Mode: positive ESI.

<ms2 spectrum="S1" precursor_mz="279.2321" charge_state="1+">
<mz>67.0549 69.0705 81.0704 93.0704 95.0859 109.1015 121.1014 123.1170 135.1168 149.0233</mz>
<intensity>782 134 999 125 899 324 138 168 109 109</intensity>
<annotation>"C5H7+" "C5H9+" "C6H9+" "C7H9+" "C7H11+" "C8H13+" "" "C9H15+" "" ""</annotation>
</ms2>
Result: C18H32O3, seen as [M+H-H2O]+: FA 18:2;O. Only the carbons, unsaturation and extra oxygens of the chain are known. It comes off at 396 s.

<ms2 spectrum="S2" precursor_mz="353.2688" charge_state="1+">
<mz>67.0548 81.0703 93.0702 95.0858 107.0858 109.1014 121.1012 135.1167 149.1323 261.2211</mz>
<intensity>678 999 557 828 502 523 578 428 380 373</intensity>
<annotation>"C5H7+" "C6H9+" "C7H9+" "C7H11+" "C8H11+" "C8H13+" "" "" "C11H17+" "C18H29O+"</annotation>
</ms2>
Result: MG 18:3, C21H36O4, [M+H]+ (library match). It comes off at 397 s.

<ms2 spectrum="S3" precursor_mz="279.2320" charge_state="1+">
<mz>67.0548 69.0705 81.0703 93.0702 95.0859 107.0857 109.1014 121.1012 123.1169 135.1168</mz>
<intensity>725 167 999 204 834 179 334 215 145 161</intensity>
<annotation>"C5H7+" "C5H9+" "C6H9+" "C7H9+" "C7H11+" "C8H11+" "C8H13+" "" "C9H15+" ""</annotation>
</ms2>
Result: Lipid FA 18:2;O (C18H32O3, [M+H-H2O]+), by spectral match. It comes off at 400 s.

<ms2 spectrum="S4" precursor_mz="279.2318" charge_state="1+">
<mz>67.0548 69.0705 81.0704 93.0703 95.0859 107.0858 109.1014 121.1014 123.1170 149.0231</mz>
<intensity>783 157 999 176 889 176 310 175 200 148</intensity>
<annotation>"C5H7+" "C5H9+" "C6H9+" "C7H9+" "C7H11+" "C8H11+" "C8H13+" "" "C9H15+" ""</annotation>
</ms2>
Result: FA 18:2;O, C18H32O3, [M+H-H2O]+ (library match). It comes off at 404 s.

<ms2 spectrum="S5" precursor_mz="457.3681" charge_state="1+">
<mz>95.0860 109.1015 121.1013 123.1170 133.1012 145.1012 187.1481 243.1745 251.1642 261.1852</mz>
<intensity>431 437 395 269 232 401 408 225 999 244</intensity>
<annotation>"C7H11+" "C8H13+" "" "C9H15+" "" "" "C14H19+" "C17H23O+" "C15H23O3+" "C17H25O2+"</annotation>
</ms2>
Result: C30H49O3+ fits the precursor and fragments; [M+H]+ of C30H48O3. Structure not assigned. It comes off at 409 s.

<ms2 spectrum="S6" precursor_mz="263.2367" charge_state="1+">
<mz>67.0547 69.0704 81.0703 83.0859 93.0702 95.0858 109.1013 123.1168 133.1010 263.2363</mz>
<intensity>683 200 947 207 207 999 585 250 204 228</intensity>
<annotation>"C5H7+" "C5H9+" "C6H9+" "C6H11+" "C7H9+" "C7H11+" "C8H13+" "C9H15+" "" "precursor"</annotation>
</ms2>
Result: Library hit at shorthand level: FA 18:2 | C18H32O2 | [M+H-H2O]+. It comes off at 415 s.

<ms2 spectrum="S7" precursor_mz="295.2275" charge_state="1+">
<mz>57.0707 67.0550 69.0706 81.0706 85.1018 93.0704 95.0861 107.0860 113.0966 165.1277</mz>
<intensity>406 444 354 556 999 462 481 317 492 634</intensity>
<annotation>"C4H9+" "C5H7+" "C5H9+" "C6H9+" "C6H13+" "C7H9+" "C7H11+" "C8H11+" "C7H13O+" "C11H17O+"</annotation>
</ms2>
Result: Lipid FA 18:3;O (C18H30O3, [M+H]+), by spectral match. It comes off at 418 s.

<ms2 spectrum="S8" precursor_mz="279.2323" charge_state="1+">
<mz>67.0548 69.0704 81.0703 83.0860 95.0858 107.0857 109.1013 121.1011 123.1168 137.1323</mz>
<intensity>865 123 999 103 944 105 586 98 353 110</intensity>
<annotation>"C5H7+" "C5H9+" "C6H9+" "C6H11+" "C7H11+" "C8H11+" "C8H13+" "" "C9H15+" "C10H17+"</annotation>
</ms2>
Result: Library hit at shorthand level: FA 18:2;O | C18H32O3 | [M+H-H2O]+. It comes off at 419 s.

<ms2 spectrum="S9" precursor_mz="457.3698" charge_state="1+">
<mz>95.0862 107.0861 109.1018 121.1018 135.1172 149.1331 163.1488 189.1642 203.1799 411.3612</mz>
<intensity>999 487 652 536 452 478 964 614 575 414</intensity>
<annotation>"C7H11+" "C8H11+" "C8H13+" "" "" "C11H17+" "C12H19+" "C14H21+" "C15H23+" "C29H47O+"</annotation>
</ms2>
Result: Neutral formula C30H48O3 ([M+H]+); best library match Ursolic acid, SMILES CC1CCC2(C(=O)O)CCC3(C)C(=CCC4C5(C)CCC(O)C(C)(C)C5CCC43C)C2C1C. It comes off at 423 s.

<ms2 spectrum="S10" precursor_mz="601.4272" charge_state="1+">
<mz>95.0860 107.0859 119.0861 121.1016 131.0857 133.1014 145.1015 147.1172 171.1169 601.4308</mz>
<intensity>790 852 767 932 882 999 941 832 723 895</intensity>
<annotation>"C7H11+" "C8H11+" "C9H11+" "" "C10H11+" "" "" "" "C13H15+" "precursor"</annotation>
</ms2>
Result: Formula C40H56O4, ion [M+H]+. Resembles Nostoxanthin (CC(C=CC=C(C)C=CC1=C(C)CC(O)C(O)C1(C)C)=CC=CC=C(C)C=CC=C(C)C=CC1=C(C)CC(O)C(O)C1(C)C) but not peak for peak; possibly an isomer. It comes off at 424 s.

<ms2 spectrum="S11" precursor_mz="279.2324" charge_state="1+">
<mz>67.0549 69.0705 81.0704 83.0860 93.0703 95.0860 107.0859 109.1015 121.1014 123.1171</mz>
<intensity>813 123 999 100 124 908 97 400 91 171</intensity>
<annotation>"C5H7+" "C5H9+" "C6H9+" "C6H11+" "C7H9+" "C7H11+" "C8H11+" "C8H13+" "" "C9H15+"</annotation>
</ms2>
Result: [M+H-H2O]+ of FA 18:2;O, C18H32O3; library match, given at the level the spectrum supports. It comes off at 428 s.

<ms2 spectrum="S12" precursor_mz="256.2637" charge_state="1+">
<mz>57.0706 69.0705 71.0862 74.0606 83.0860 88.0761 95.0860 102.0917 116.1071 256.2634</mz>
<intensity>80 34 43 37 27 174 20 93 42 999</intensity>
<annotation>"C4H9+" "C5H9+" "C5H11+" "C3H8NO+" "C6H11+" "C4H10NO+" "C7H11+" "C5H12NO+" "C6H14NO+" "precursor"</annotation>
</ms2>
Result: C16H33NO, seen as [M+H]+. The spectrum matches Palmitamide, CCCCCCCCCCCCCCCC(N)=O (MSI level 2). Lipid shorthand: FA 16:0 amide. Chain isomers are possible. It comes off at 433 s.

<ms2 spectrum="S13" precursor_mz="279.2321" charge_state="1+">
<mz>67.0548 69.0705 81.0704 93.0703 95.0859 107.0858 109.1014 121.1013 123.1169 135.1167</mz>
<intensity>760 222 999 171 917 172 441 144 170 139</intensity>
<annotation>"C5H7+" "C5H9+" "C6H9+" "C7H9+" "C7H11+" "C8H11+" "C8H13+" "" "C9H15+" ""</annotation>
</ms2>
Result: FA 18:2;O, C18H32O3, [M+H-H2O]+ (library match). It comes off at 433 s.

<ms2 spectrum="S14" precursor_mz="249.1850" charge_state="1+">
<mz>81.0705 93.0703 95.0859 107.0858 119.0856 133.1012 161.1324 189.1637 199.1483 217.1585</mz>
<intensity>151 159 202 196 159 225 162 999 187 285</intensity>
<annotation>"C6H9+" "C7H9+" "C7H11+" "C8H11+" "C9H11+" "" "C12H17+" "C14H21+" "C15H19+" "C15H21O+"</annotation>
</ms2>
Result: [M+H-2H2O]+ of Canangalia H (C16H28O4); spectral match. CC1(O)CCC(O)C(C)(C)C1CCC(C)=CC(=O)OC. It comes off at 434 s.

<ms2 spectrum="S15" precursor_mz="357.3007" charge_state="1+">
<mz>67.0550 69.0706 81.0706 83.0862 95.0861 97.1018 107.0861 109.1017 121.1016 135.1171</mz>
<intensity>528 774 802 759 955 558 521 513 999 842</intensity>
<annotation>"C5H7+" "C5H9+" "C6H9+" "C6H11+" "C7H11+" "C7H13+" "C8H11+" "C8H13+" "" ""</annotation>
</ms2>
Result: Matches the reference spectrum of MG 18:1: C21H40O4, ion [M+H]+. Double-bond position and branching are not determined. It comes off at 445 s.

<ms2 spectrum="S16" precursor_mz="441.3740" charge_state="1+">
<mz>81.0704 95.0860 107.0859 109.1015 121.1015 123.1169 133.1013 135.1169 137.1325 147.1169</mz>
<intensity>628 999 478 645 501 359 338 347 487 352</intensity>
<annotation>"C6H9+" "C7H11+" "C8H11+" "C8H13+" "" "C9H15+" "" "" "C10H17+" ""</annotation>
</ms2>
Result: [M+H]+, C30H48O2, CC(C)(O)C1CCC2(C)C1CCC1(C)C2CCC2C3(C)C(=O)C=CC(C)(C)C3CCC21C, 22-Hydoxy-2-hopen-1-one [level 2]. It comes off at 447 s.

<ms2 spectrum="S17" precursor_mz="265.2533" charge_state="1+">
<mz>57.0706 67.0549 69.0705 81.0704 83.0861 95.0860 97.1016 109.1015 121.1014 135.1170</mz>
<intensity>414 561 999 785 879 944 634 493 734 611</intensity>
<annotation>"C4H9+" "C5H7+" "C5H9+" "C6H9+" "C6H11+" "C7H11+" "C7H13+" "C8H13+" "" ""</annotation>
</ms2>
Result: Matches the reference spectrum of FA 18:1: C18H34O2, ion [M+H-H2O]+. Double-bond position and branching are not determined. It comes off at 447 s.

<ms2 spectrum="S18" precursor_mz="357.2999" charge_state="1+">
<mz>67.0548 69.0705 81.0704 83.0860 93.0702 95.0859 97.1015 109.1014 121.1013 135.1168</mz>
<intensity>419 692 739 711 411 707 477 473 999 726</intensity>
<annotation>"C5H7+" "C5H9+" "C6H9+" "C6H11+" "C7H9+" "C7H11+" "C7H13+" "C8H13+" "" ""</annotation>
</ms2>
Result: MG 18:1, C21H40O4, [M+H]+ (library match). Double-bond position and branching are not determined. It comes off at 451 s.

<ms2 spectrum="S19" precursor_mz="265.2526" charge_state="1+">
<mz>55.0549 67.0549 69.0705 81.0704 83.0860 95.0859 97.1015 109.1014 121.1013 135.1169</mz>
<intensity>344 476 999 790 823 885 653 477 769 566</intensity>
<annotation>"C4H7+" "C5H7+" "C5H9+" "C6H9+" "C6H11+" "C7H11+" "C7H13+" "C8H13+" "" ""</annotation>
</ms2>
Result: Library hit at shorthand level: FA 18:1 | C18H34O2 | [M+H-H2O]+. It comes off at 452 s.

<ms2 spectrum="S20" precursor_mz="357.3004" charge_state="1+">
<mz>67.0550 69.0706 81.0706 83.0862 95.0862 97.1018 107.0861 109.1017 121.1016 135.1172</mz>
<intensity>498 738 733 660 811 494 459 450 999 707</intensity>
<annotation>"C5H7+" "C5H9+" "C6H9+" "C6H11+" "C7H11+" "C7H13+" "C8H11+" "C8H13+" "" ""</annotation>
</ms2>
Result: Lipid MG 18:1 (C21H40O4, [M+H]+), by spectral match. It comes off at 452 s.

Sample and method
Organism or sample type: Euphorbiaceae
Acquired on: Q-Exactive Plus
Preparation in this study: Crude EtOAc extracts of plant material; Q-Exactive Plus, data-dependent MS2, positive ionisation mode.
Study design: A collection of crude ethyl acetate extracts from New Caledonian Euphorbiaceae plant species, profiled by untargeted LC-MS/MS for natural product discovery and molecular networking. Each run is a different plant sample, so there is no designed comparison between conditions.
Material: plant crude extract
Method: Q-Exactive Plus, ddMS2, positive mode
Extract: ethyl acetate
Setting: New Caledonia
Dataset: New Caledonian Euphorbiaceae part1
Accession: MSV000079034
